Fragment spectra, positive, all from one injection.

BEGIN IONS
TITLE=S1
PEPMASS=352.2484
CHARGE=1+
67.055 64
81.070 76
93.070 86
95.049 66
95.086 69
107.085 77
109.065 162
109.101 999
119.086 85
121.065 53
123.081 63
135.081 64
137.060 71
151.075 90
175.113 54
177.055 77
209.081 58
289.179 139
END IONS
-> C20H34NO4+; most likely C20H30O4 as [M+NH4]+. No structure assigned. Confidence 0.93. Retention 171 s.
Assigned peaks: 289.179: C18H25O3+ loss of C2H9NO | 209.081: C11H13O4+ | 177.055: C10H9O3+ | 175.113: C12H15O+ | 151.075: C9H11O2+ | 137.060: C8H9O2+ | 135.081: C9H11O+ | 123.081: C8H11O+ | 121.065: C8H9O+ | 119.086: C9H11+ | 109.101: C8H13+ | 109.065: C7H9O+ | 107.085: C8H11+ | 95.086: C7H11+ | 95.049: C6H7O+ | 93.070: C7H9+ | 81.070: C6H9+ | 67.055: C5H7+

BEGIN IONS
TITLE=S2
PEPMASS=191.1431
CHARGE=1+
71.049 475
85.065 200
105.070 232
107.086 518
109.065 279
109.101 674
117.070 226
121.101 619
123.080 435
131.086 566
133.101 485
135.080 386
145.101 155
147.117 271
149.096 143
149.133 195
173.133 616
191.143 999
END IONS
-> The ion is C13H19O+. Confidence 1.00. Retention 163 s.
Assigned peaks: 191.143: C13H19O+ (precursor) | 173.133: C13H17+ loss of H2O | 149.133: C11H17+ loss of C2H2O | 149.096: C10H13O+ loss of C3H6 | 147.117: C11H15+ loss of C2H4O | 145.101: C11H13+ loss of C2H6O | 135.080: C9H11O+ loss of C4H8 | 133.101: C10H13+ loss of C3H6O | 131.086: C10H11+ loss of C3H8O | 123.080: C8H11O+ loss of C5H8 | 117.070: C9H9+ loss of C4H10O | 109.101: C8H13+ loss of C5H6O | 109.065: C7H9O+ loss of C6H10 | 107.086: C8H11+ loss of C5H8O | 105.070: C8H9+ loss of C5H10O | 85.065: C5H9O+ | 71.049: C4H7O+

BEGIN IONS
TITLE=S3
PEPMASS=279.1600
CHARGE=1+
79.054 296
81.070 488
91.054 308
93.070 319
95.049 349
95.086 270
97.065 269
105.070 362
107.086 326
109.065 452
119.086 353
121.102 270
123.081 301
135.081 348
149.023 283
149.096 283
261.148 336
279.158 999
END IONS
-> C16H23O4+; most likely C16H22O4 as [M+H]+. No structure assigned. Confidence 0.82. Retention 158 s.
Assigned peaks: 279.158: C16H23O4+ (precursor) | 261.148: C16H21O3+ loss of H2O | 149.096: C10H13O+ | 149.023: C8H5O3+ | 135.081: C9H11O+ | 123.081: C8H11O+ | 119.086: C9H11+ | 109.065: C7H9O+ | 107.086: C8H11+ | 105.070: C8H9+ | 97.065: C6H9O+ | 95.086: C7H11+ | 95.049: C6H7O+ | 93.070: C7H9+ | 91.054: C7H7+ | 81.070: C6H9+ | 79.054: C6H7+

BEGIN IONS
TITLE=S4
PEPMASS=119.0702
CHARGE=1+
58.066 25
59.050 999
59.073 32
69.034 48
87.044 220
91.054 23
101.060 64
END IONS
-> The ion is C5H11O3+. Confidence 1.00. Retention 160 s.
Assigned peaks: 101.060: C5H9O2+ loss of H2O | 87.044: C4H7O2+ loss of CH4O | 69.034: C4H5O+ loss of CH6O2 | 59.050: C3H7O+ loss of C2H4O2

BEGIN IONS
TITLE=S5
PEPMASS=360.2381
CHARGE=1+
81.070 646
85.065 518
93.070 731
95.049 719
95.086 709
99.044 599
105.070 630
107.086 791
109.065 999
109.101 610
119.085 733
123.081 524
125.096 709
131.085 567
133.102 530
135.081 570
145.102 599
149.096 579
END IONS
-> C18H34NO6+; most likely C18H30O6 as [M+NH4]+. No structure assigned. Confidence 0.94. Retention 161 s.
Assigned peaks: 149.096: C10H13O+ | 145.102: C11H13+ | 135.081: C9H11O+ | 133.102: C10H13+ | 131.085: C10H11+ | 125.096: C8H13O+ | 123.081: C8H11O+ | 119.085: C9H11+ | 109.101: C8H13+ | 109.065: C7H9O+ | 107.086: C8H11+ | 105.070: C8H9+ | 99.044: C5H7O2+ | 95.086: C7H11+ | 95.049: C6H7O+ | 93.070: C7H9+ | 85.065: C5H9O+ | 81.070: C6H9+

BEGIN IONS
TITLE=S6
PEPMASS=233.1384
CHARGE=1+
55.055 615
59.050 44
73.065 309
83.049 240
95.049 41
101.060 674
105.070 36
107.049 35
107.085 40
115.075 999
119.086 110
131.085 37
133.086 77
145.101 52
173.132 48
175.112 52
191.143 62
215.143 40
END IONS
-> C11H21O5+; most likely C11H20O5 as [M+H]+. No structure assigned. Confidence 0.96. Retention 167 s.
Assigned peaks: 133.086: C6H13O3+ | 119.086: C9H11+ | 115.075: C6H11O2+ | 107.085: C8H11+ | 101.060: C5H9O2+ | 95.049: C6H7O+ | 83.049: C5H7O+ | 73.065: C4H9O+ | 59.050: C3H7O+ | 55.055: C4H7+

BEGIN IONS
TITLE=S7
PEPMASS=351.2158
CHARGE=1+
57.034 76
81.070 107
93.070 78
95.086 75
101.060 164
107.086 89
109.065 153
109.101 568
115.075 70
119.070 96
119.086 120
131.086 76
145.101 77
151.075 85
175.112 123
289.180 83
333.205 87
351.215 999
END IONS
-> The ion is C20H31O5+. Confidence 1.00. Retention 171 s.
Assigned peaks: 351.215: C20H31O5+ (precursor) | 333.205: C20H29O4+ loss of H2O | 289.180: C18H25O3+ loss of C2H6O2 | 175.112: C12H15O+ | 151.075: C9H11O2+ | 145.101: C11H13+ | 131.086: C10H11+ | 119.086: C9H11+ | 119.070: C5H11O3+ | 115.075: C6H11O2+ | 109.101: C8H13+ | 109.065: C7H9O+ | 107.086: C8H11+ | 101.060: C5H9O2+ | 95.086: C7H11+ | 93.070: C7H9+ | 81.070: C6H9+ | 57.034: C3H5O+

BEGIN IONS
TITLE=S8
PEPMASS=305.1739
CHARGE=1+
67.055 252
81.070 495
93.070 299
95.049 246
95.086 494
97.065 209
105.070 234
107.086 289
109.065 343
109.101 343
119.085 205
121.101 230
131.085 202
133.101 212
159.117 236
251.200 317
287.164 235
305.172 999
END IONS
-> No confident match or formula. Retention 164 s.

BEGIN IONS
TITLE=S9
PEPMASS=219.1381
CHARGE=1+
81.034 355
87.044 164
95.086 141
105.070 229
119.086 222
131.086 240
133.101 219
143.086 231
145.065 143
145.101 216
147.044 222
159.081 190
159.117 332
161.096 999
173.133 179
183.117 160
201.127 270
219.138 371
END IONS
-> The ion is C14H19O2+. Confidence 1.00. Retention 165 s.
Assigned peaks: 219.138: C14H19O2+ (precursor) | 201.127: C14H17O+ loss of H2O | 183.117: C14H15+ loss of 2 H2O | 173.133: C13H17+ loss of CH2O2 | 161.096: C11H13O+ loss of C3H6O | 159.117: C12H15+ loss of C2H4O2 | 159.081: C11H11O+ loss of C3H8O | 147.044: C9H7O2+ loss of C5H12 | 145.101: C11H13+ loss of C3H6O2 | 145.065: C10H9O+ loss of C4H10O | 143.086: C11H11+ loss of C3H8O2 | 133.101: C10H13+ loss of C4H6O2 | 131.086: C10H11+ loss of C4H8O2 | 119.086: C9H11+ | 105.070: C8H9+ | 95.086: C7H11+ | 87.044: C4H7O2+ | 81.034: C5H5O+

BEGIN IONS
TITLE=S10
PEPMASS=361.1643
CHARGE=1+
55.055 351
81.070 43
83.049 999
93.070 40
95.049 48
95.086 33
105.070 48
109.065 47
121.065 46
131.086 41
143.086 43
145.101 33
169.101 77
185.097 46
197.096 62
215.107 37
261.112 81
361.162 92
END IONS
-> C20H25O6+; most likely C20H24O6 as [M+H]+. No structure assigned. Class: Prenol lipids. Confidence 0.83. Retention 168 s.
Assigned peaks: 361.162: C20H25O6+ (precursor) | 261.112: C15H17O4+ | 197.096: C14H13O+ | 185.097: C13H13O+ | 169.101: C13H13+ | 143.086: C11H11+ | 131.086: C10H11+ | 121.065: C8H9O+ | 109.065: C7H9O+ | 105.070: C8H9+ | 95.049: C6H7O+ | 93.070: C7H9+ | 83.049: C5H7O+ | 81.070: C6H9+ | 55.055: C4H7+

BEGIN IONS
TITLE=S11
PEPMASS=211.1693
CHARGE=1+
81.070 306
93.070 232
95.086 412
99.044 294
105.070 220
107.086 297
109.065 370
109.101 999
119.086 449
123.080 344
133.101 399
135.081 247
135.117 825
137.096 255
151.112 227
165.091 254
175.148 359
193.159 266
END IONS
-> C13H23O2+; most likely C13H22O2 as [M+H]+. No structure assigned. Confidence 0.80. Retention 163 s.
Assigned peaks: 193.159: C13H21O+ loss of H2O | 175.148: C13H19+ loss of 2 H2O | 151.112: C10H15O+ loss of C3H8O | 137.096: C9H13O+ loss of C4H10O | 135.117: C10H15+ loss of C3H8O2 | 133.101: C10H13+ loss of C3H10O2 | 123.080: C8H11O+ loss of C5H12O | 109.101: C8H13+ | 109.065: C7H9O+ | 107.086: C8H11+ | 105.070: C8H9+ | 99.044: C5H7O2+ | 95.086: C7H11+ | 93.070: C7H9+ | 81.070: C6H9+

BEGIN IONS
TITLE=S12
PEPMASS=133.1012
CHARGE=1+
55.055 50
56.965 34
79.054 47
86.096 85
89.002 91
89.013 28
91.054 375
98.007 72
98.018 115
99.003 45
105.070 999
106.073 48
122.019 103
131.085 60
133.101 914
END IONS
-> The ion is C10H13+. Confidence 1.00. Retention 169 s.
Assigned peaks: 133.101: C10H13+ (precursor) | 105.070: C8H9+ loss of C2H4 | 91.054: C7H7+ loss of C3H6 | 79.054: C6H7+ loss of C4H6 | 55.055: C4H7+ loss of C6H6

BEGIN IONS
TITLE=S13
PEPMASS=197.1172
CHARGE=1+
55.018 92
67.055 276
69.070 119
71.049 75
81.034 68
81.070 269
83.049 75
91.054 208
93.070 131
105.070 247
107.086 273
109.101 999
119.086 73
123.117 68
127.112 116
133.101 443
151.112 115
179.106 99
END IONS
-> The ion is C11H17O3+. Confidence 0.99. Retention 169 s.
Assigned peaks: 179.106: C11H15O2+ loss of H2O | 151.112: C10H15O+ loss of CH2O2 | 133.101: C10H13+ loss of CH2O2 + H2O | 127.112: C8H15O+ loss of C3H2O2 | 123.117: C9H15+ loss of C2H2O3 | 119.086: C9H11+ loss of C2H6O3 | 109.101: C8H13+ loss of C3H4O3 | 107.086: C8H11+ loss of C3H6O3 | 105.070: C8H9+ loss of C3H8O3 | 93.070: C7H9+ | 91.054: C7H7+ | 83.049: C5H7O+ | 81.070: C6H9+ | 81.034: C5H5O+ | 71.049: C4H7O+ | 69.070: C5H9+ | 67.055: C5H7+ | 55.018: C3H3O+

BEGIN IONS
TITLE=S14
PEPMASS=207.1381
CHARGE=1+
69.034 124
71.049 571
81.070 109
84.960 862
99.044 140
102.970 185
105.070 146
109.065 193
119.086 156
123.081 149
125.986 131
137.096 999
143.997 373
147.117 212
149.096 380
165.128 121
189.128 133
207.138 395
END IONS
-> The ion is C13H19O2+. Confidence 1.00. Retention 166 s.
Assigned peaks: 207.138: C13H19O2+ (precursor) | 189.128: C13H17O+ loss of H2O | 165.128: C11H17O+ loss of C2H2O | 149.096: C10H13O+ loss of C3H6O | 147.117: C11H15+ loss of C2H4O2 | 137.096: C9H13O+ loss of C4H6O | 123.081: C8H11O+ loss of C5H8O | 119.086: C9H11+ loss of C4H8O2 | 109.065: C7H9O+ loss of C6H10O | 105.070: C8H9+ | 99.044: C5H7O2+ | 81.070: C6H9+ | 71.049: C4H7O+ | 69.034: C4H5O+

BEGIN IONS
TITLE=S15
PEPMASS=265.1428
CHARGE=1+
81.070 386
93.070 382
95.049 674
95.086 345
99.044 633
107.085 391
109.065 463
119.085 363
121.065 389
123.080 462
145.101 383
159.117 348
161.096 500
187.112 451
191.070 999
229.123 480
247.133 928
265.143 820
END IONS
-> The ion is C15H21O4+. Confidence 1.00. Retention 168 s.
Assigned peaks: 265.143: C15H21O4+ (precursor) | 247.133: C15H19O3+ loss of H2O | 229.123: C15H17O2+ loss of 2 H2O | 191.070: C11H11O3+ loss of C4H10O | 187.112: C13H15O+ loss of C2H6O3 | 161.096: C11H13O+ | 159.117: C12H15+ | 145.101: C11H13+ | 123.080: C8H11O+ | 121.065: C8H9O+ | 119.085: C9H11+ | 109.065: C7H9O+ | 107.085: C8H11+ | 99.044: C5H7O2+ | 95.086: C7H11+ | 95.049: C6H7O+ | 93.070: C7H9+ | 81.070: C6H9+

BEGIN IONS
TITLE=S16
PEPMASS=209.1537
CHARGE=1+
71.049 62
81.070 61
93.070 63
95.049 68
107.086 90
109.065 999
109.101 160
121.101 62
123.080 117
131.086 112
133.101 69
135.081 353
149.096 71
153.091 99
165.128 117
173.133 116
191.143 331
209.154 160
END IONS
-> C13H21O2+; most likely C13H20O2 as [M+H]+. No structure assigned. Confidence 0.84. Retention 163 s.
Assigned peaks: 209.154: C13H21O2+ (precursor) | 191.143: C13H19O+ loss of H2O | 173.133: C13H17+ loss of 2 H2O | 165.128: C11H17O+ loss of C2H4O | 153.091: C9H13O2+ loss of C4H8 | 149.096: C10H13O+ loss of C3H8O | 135.081: C9H11O+ loss of C4H10O | 133.101: C10H13+ loss of C3H8O2 | 131.086: C10H11+ loss of C3H10O2 | 123.080: C8H11O+ loss of C5H10O | 109.101: C8H13+ | 109.065: C7H9O+ | 107.086: C8H11+ | 95.049: C6H7O+ | 93.070: C7H9+ | 81.070: C6H9+ | 71.049: C4H7O+

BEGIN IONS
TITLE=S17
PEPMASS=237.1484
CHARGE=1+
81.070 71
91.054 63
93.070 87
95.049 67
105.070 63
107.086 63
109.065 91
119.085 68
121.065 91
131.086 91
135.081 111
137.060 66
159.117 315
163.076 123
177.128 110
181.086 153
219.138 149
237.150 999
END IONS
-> C14H21O3+; most likely C14H20O3 as [M+H]+. No structure assigned. Confidence 0.88. Retention 158 s.
Assigned peaks: 237.150: C14H21O3+ (precursor) | 219.138: C14H19O2+ loss of H2O | 181.086: C10H13O3+ loss of C4H8 | 177.128: C12H17O+ loss of C2H4O2 | 163.076: C10H11O2+ loss of C4H10O | 159.117: C12H15+ loss of C2H6O3 | 137.060: C8H9O2+ | 135.081: C9H11O+ | 131.086: C10H11+ | 121.065: C8H9O+ | 119.085: C9H11+ | 109.065: C7H9O+ | 107.086: C8H11+ | 105.070: C8H9+ | 95.049: C6H7O+ | 93.070: C7H9+ | 91.054: C7H7+ | 81.070: C6H9+

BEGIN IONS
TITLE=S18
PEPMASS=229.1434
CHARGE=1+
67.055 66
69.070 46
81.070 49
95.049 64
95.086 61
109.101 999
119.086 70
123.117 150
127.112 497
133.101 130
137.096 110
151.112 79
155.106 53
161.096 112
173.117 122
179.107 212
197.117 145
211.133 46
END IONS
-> C12H21O4+; most likely C12H20O4 as [M+H]+. No structure assigned. Class: Keto acids and derivatives. Confidence 0.99. Retention 168 s.
Assigned peaks: 211.133: C12H19O3+ loss of H2O | 197.117: C11H17O3+ loss of CH4O | 179.107: C11H15O2+ loss of CH6O2 | 173.117: C9H17O3+ loss of C3H4O | 161.096: C11H13O+ loss of CH8O3 | 155.106: C9H15O2+ loss of C3H6O2 | 151.112: C10H15O+ loss of C2H6O3 | 137.096: C9H13O+ loss of C3H8O3 | 133.101: C10H13+ loss of C2H8O4 | 127.112: C8H15O+ | 123.117: C9H15+ | 119.086: C9H11+ | 109.101: C8H13+ | 95.086: C7H11+ | 95.049: C6H7O+ | 81.070: C6H9+ | 69.070: C5H9+ | 67.055: C5H7+

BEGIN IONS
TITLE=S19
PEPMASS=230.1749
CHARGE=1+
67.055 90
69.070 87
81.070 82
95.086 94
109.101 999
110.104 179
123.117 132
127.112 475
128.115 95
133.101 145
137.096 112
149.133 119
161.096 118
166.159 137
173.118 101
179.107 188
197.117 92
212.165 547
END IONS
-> The ion is C12H24NO3+. Confidence 1.00. Retention 167 s.
Assigned peaks: 212.165: C12H22NO2+ loss of H2O | 173.118: C9H17O3+ loss of C3H7N | 166.159: C11H20N+ loss of CH2O2 + H2O | 149.133: C11H17+ loss of CH7NO3 | 137.096: C9H13O+ loss of C3H11NO2 | 133.101: C10H13+ loss of C2H11NO3 | 127.112: C8H15O+ | 123.117: C9H15+ | 109.101: C8H13+ | 95.086: C7H11+ | 81.070: C6H9+ | 69.070: C5H9+ | 67.055: C5H7+

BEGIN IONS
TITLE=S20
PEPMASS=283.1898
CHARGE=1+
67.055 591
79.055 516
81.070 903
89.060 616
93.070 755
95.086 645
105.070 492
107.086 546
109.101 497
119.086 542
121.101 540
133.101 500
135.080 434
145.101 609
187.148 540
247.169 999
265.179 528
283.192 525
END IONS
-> The ion is C16H27O4+. Confidence 1.00. Retention 164 s.
Assigned peaks: 283.192: C16H27O4+ (precursor) | 265.179: C16H25O3+ loss of H2O | 247.169: C16H23O2+ loss of 2 H2O | 187.148: C14H19+ loss of C2H8O4 | 145.101: C11H13+ | 135.080: C9H11O+ | 133.101: C10H13+ | 119.086: C9H11+ | 109.101: C8H13+ | 107.086: C8H11+ | 105.070: C8H9+ | 95.086: C7H11+ | 93.070: C7H9+ | 81.070: C6H9+ | 79.055: C6H7+ | 67.055: C5H7+

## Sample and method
Source given for the study: environmental samples
Mass spectrometer: Q Exactive
Study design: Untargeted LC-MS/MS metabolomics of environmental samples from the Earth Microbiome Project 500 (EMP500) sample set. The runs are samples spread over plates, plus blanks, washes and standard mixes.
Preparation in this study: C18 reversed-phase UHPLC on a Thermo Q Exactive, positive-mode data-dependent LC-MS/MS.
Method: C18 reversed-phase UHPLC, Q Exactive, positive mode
Data set: EMP 500 Metabolomics
Repository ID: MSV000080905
